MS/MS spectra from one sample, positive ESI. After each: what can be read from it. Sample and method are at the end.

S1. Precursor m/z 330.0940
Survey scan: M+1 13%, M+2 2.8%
{"data": [[68.9973,10,"C3HO2+"],[70.0653,62,"C4H8N+"],[71.0493,10,"C4H7O+"],[80.0497,10,"C5H6N+"],[83.0605,34,"C4H7N2+"],[84.0809,57,"C5H10N+"],[93.0449,18,"C5H5N2+"],[95.0605,12,"C5H7N2+"],[110.0715,100,"C5H8N3+"],[111.0555,20,"C5H7N2O+"],[125.0712,18,"C6H9N2O+"],[130.0866,11,"C6H12NO2+"],[153.0662,42,"C7H9N2O2+"],[156.0772,53,"C6H10N3O2+"],[195.0766,46,"C9H11N2O3+"],[266.0771,12,"C11H12N3O5+ loss of CH2O2 + H2O"],[270.1088,18],[284.0882,24,"C11H14N3O6+ loss of CH2O2"],[312.0818,11],[312.1296,10],[313.1375,11],[330.0939,59,"C12H16N3O8+ precursor"]]}
ID: Composition C12H16N3O8+; not identified further. Class: Carboxylic acids and derivatives. (p = 0.90). tR 17.5 min. Energy setting: 53.

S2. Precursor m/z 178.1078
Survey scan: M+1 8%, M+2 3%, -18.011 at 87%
{"data": [[59.0495,3],[65.0388,2],[70.0653,7,"C4H8N+"],[81.0337,11,"C5H5O+ loss of C2H11NO3"],[82.0653,2],[83.0494,6,"C5H7O+ loss of C2H9NO3"],[84.0810,2],[86.0602,4,"C4H8NO+ loss of C3H8O3"],[91.0544,4],[94.0653,9,"C6H8N+ loss of CH8O4"],[96.0809,4],[98.0603,3],[107.0491,2],[111.0443,4],[112.0760,4,"C6H10NO+ loss of CH6O3"],[124.0760,6,"C7H10NO+ loss of 3 H2O"],[129.0549,4,"C6H9O3+ loss of CH7NO"],[142.0867,16,"C7H12NO2+ loss of 2 H2O"],[149.0237,4],[160.0972,100,"C7H14NO3+ loss of H2O"],[161.1007,8],[178.1080,2,"C7H16NO4+ precursor"]]}
ID: C7H16NO4+; most likely C7H15NO4 as [M+H]+. No structure assigned. Class: Organooxygen compounds. (p = 0.99). tR 17.5 min. Energy setting: 53.

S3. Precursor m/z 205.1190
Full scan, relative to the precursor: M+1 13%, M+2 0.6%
{"data": [[56.0498,2],[67.0544,3],[70.0653,1],[84.0809,100,"C5H10N+"],[85.0842,6],[130.0866,50,"C6H12NO2+ loss of C2H5NO2"],[131.0900,3],[142.0866,7,"C7H12NO2+ loss of CH5NO2"],[159.1134,1],[188.0921,1],[205.1188,16,"C8H17N2O4+ precursor"]]}
ID: C8H17N2O4+; most likely C8H16N2O4 as [M+H]+. No structure assigned. Class: Carboxylic acids and derivatives. (p = 0.99). tR 17.6 min. Energy setting: 53.
Ranked candidates for C8H16N2O4 [M+H]+: CML - carboxymethyl lysine, NC(CCCCNCC(=O)O)C(=O)O 0.28; other 0.72

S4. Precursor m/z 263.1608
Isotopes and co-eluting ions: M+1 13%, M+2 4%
{"data": [[56.0498,5,"C3H6N+"],[67.0544,7,"C5H7+"],[69.0337,4,"C4H5O+"],[70.0653,10,"C4H8N+"],[82.0653,8,"C5H8N+"],[84.0446,6,"C4H6NO+"],[84.0809,100,"C5H10N+"],[85.0842,6],[88.0394,5,"C3H6NO2+"],[98.0602,9,"C5H8NO+"],[116.0708,4],[128.0708,7,"C6H10NO2+"],[130.0865,33,"C6H12NO2+"],[147.1131,4,"C6H15N2O2+"],[148.0609,4],[148.1121,4,"C10H14N+"],[182.1181,9,"C10H16NO2+ loss of CH7NO3"],[227.1394,42,"C11H19N2O3+ loss of 2 H2O"],[228.1424,5],[245.1500,58,"C11H21N2O4+ loss of H2O"],[246.1533,7],[263.1608,48,"C11H23N2O5+ precursor"]]}
ID: C11H23N2O5+; most likely C11H22N2O5 as [M+H]+. No structure assigned. Class: Carboxylic acids and derivatives. (p = 0.95). tR 17.7 min. Energy setting: 53.

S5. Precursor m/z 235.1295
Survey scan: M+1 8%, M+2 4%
{"data": [[56.0498,4,"C3H6N+"],[67.0545,4],[70.0653,5,"C4H8N+"],[72.0811,1],[82.0652,2],[84.0809,100,"C5H10N+"],[85.0842,6],[96.0810,2],[98.0966,3],[111.0442,2],[112.0737,2],[128.0706,2],[130.0866,47,"C6H12NO2+"],[131.0902,3],[142.0866,2],[144.9933,8],[159.1130,2],[172.0972,4],[190.1082,1],[216.1237,4],[218.1026,3],[235.1282,39,"C9H19N2O5+ precursor"]]}
ID: C9H19N2O5+; most likely C9H18N2O5 as [M+H]+. No structure assigned. Class: Carboxylic acids and derivatives. (p = 0.98). tR 17.7 min. Energy setting: 53.
Ranked candidates for C9H18N2O5 [M+H]+: 2-amino-6-[(2-carboxy-2-hydroxyethyl)amino]hexanoic acid, NC(CCCCNCC(O)C(=O)O)C(=O)O 0.28; other 0.72

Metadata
Study organism: Mus musculus
MS platform: Thermo Q Exactive Orbitrap
Run details: material: Feces; chromatography: HILIC; Merck SeQuant ZIC-pHILIC (150 x 2.1mm,5um)
Data set: Human to mouse microbiota transfer model demonstrates disease-modifying effects of the short-chain fatty acid biotherapy modified microbiota
